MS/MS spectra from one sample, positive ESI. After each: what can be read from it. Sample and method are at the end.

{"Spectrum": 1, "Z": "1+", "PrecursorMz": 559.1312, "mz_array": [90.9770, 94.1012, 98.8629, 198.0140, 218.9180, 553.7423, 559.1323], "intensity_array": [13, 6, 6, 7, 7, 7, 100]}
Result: Unknown. tR 8.3 min.

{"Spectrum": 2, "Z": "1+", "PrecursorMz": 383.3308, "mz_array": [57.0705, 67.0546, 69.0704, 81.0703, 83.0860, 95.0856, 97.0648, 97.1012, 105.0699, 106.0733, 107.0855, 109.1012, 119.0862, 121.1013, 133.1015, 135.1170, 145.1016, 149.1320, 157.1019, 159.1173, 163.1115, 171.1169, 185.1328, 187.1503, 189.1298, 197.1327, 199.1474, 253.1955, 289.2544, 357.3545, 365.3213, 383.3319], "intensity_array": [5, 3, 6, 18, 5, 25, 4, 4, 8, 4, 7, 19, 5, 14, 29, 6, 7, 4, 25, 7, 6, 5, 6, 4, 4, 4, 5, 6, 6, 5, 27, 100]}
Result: Ion formula C27H43O+; adduct and structure open. Likely class: Steroids and steroid derivatives. Estimated probability 1.00. tR 8.4 min.
Peak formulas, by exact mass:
- 57.0705 C4H9+
- 67.0546 C5H7+
- 69.0704 C5H9+
- 81.0703 C6H9+
- 83.0860 C6H11+
- 95.0856 C7H11+
- 97.0648 C6H9O+
- 97.1012 C7H13+
- 105.0699 C8H9+
- 107.0855 C8H11+
- 109.1012 C8H13+
- 119.0862 C9H11+
- 121.1013 C9H13+
- 133.1015 C10H13+
- 135.1170 C10H15+
- 145.1016 C11H13+
- 149.1320 C11H17+
- 157.1019 C12H13+
- 159.1173 C12H15+
- 163.1115 C11H15O+
- 171.1169 C13H15+
- 185.1328 C14H17+
- 197.1327 C15H17+
- 199.1474 C15H19+
- 253.1955 C19H25+
- 365.3213 C27H41+ loss of H2O
- 383.3319 precursor

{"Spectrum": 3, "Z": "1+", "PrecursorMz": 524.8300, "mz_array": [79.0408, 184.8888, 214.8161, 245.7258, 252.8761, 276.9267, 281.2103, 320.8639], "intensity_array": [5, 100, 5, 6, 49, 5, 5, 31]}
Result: Not annotated. tR 8.6 min.

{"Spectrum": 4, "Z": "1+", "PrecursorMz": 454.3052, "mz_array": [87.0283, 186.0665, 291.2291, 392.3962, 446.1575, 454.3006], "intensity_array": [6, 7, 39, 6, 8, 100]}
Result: Unassigned. tR 8.6 min.

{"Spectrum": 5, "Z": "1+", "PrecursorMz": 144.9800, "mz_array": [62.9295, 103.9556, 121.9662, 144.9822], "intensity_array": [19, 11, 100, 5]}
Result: Unassigned. tR 8.7 min.

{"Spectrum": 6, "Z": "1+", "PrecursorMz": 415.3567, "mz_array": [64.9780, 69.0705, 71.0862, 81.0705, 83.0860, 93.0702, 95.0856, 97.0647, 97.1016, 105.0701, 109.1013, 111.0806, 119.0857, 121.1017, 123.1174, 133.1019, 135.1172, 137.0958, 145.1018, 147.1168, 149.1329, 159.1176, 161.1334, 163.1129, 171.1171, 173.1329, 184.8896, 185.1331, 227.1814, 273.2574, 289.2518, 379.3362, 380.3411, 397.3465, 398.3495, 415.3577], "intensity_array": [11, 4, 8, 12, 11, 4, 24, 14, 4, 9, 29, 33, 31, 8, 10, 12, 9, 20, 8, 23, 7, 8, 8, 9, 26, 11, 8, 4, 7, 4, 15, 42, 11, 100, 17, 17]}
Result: Likely formula C28H46O2 ([M+H]+, ion C28H47O2+). Likely class: Steroids and steroid derivatives. Estimated probability 0.88. tR 8.8 min.
Peak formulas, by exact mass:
- 69.0705 C5H9+
- 71.0862 C5H11+
- 81.0705 C6H9+
- 83.0860 C6H11+
- 95.0856 C7H11+
- 97.0647 C6H9O+
- 97.1016 C7H13+
- 105.0701 C8H9+
- 109.1013 C8H13+
- 111.0806 C7H11O+
- 119.0857 C9H11+
- 121.1017 C9H13+
- 123.1174 C9H15+
- 133.1019 C10H13+
- 135.1172 C10H15+
- 137.0958 C9H13O+
- 145.1018 C11H13+
- 147.1168 C11H15+
- 149.1329 C11H17+
- 159.1176 C12H15+
- 161.1334 C12H17+
- 171.1171 C13H15+
- 173.1329 C13H17+
- 185.1331 C14H17+
- 273.2574 C20H33+
- 289.2518 C20H33O+
- 379.3362 C28H43+ loss of 2 H2O
- 397.3465 C28H45O+ loss of H2O
- 415.3577 precursor

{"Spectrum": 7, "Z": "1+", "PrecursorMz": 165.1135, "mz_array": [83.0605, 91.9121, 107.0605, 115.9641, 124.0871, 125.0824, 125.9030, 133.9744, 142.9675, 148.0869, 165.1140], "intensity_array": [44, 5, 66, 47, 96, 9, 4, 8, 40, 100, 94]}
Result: Best ion formula, uncertain: C8H13N4+. Estimated probability 0.80. tR 8.9 min.
Peak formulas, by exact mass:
- 83.0605 C4H7N2+ loss of C4H6N2
- 107.0605 C6H7N2+ loss of C2H6N2
- 124.0871 C6H10N3+ loss of C2H3N
- 125.0824 C5H9N4+ loss of C3H4
- 148.0869 C8H10N3+ loss of NH3
- 165.1140 precursor

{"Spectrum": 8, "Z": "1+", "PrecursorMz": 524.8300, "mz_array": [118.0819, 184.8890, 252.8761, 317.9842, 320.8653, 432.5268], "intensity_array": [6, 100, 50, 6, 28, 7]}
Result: Not annotated. tR 9.1 min.

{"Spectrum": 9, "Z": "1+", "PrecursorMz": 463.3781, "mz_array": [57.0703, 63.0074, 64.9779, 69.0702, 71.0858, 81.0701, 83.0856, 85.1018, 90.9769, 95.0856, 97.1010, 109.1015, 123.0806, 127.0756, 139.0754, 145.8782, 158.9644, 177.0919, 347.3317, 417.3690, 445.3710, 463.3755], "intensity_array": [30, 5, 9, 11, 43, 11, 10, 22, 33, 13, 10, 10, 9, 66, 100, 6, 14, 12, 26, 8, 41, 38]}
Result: Ion formula C29H51O4+; adduct and structure open. Estimated probability 0.98. tR 9.2 min.
Peak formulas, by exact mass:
- 57.0703 C4H9+
- 63.0074 CH3O3+
- 69.0702 C5H9+
- 71.0858 C5H11+
- 81.0701 C6H9+
- 83.0856 C6H11+
- 85.1018 C6H13+
- 95.0856 C7H11+
- 97.1010 C7H13+
- 109.1015 C8H13+
- 123.0806 C8H11O+
- 127.0756 C7H11O2+
- 139.0754 C8H11O2+
- 177.0919 C11H13O2+
- 347.3317 C24H43O+
- 463.3755 precursor

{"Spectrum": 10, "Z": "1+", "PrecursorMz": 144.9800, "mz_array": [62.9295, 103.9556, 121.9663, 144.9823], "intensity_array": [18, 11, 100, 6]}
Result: Unassigned. tR 9.7 min.

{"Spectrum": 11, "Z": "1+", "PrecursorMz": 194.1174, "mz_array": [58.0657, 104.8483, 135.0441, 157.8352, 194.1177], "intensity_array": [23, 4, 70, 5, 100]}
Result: Likely formula C11H15NO2 ([M+H]+, ion C11H16NO2+). Estimated probability 0.90. tR 9.9 min.
Possible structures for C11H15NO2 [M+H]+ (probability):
- 1,3-Benzodioxolylbutanamine, CCC(N)Cc1ccc2c(c1)OCO2 0.24
- 3-[[ethyl(methyl)amino]methyl]benzoic acid, CCN(C)Cc1cccc(C(=O)O)c1 0.06
- CNC(C)Cc1cccc(C(=O)O)c1 (in silico) 0.03
- something else 0.67
Peak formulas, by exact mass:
- 58.0657 C3H8N+
- 135.0441 C8H7O2+ loss of C3H9N
- 194.1177 precursor

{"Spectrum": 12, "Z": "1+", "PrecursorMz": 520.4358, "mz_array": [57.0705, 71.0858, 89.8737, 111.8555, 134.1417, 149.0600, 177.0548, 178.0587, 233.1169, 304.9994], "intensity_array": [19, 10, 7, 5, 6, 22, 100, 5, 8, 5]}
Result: Likely formula C32H54O4 ([M+NH4]+, ion C32H58NO4+). Estimated probability 0.98. tR 10.0 min.
Peak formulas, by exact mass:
- 57.0705 C4H9+
- 71.0858 C5H11+
- 149.0600 C9H9O2+
- 177.0548 C10H9O3+
- 233.1169 C14H17O3+

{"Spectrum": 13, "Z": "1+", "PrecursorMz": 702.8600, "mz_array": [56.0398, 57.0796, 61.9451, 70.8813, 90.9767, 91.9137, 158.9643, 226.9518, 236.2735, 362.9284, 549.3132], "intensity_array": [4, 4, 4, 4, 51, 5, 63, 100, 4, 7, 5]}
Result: Not annotated. tR 10.3 min.

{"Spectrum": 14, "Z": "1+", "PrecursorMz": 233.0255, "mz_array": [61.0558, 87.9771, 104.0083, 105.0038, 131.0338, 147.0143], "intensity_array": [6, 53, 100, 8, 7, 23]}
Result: Unassigned. tR 10.3 min.

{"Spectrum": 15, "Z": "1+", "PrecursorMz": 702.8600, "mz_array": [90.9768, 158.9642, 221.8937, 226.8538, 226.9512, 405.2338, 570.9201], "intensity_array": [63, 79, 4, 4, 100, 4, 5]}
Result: Unassigned. tR 11.3 min.

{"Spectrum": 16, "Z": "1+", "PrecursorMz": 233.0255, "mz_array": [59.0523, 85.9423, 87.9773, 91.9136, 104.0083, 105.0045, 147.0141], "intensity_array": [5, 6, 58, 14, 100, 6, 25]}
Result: Unassigned. tR 11.4 min.

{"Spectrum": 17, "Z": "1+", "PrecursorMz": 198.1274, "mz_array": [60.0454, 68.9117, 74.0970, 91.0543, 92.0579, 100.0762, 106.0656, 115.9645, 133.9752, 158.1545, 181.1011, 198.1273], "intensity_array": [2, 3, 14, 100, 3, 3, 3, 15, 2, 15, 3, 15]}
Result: Ion formula C14H16N+; adduct and structure open. Likely class: Benzene and substituted derivatives. Estimated probability 1.00. tR 11.7 min.
Peak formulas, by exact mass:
- 91.0543 C7H7+
- 198.1273 precursor

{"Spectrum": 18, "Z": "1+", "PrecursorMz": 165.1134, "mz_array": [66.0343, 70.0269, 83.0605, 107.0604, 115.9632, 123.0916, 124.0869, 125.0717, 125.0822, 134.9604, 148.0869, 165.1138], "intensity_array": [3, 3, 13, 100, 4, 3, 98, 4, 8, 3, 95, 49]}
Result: Ion formula C8H13N4+; adduct and structure open. Estimated probability 1.00. tR 11.7 min.
Peak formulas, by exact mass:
- 83.0605 C4H7N2+ loss of C4H6N2
- 107.0604 C6H7N2+ loss of C2H6N2
- 124.0869 C6H10N3+ loss of C2H3N
- 125.0822 C5H9N4+ loss of C3H4
- 148.0869 C8H10N3+ loss of NH3
- 165.1138 precursor

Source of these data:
Organism: Rattus norvegicus
Mass spectrometer: Q Exactive
Preparation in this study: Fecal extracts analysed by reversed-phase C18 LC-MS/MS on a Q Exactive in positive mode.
Material: feces
Treatment: control diet
Setting: chronic disruption of rhythms
Study: ONR Primary - Rat - fecal
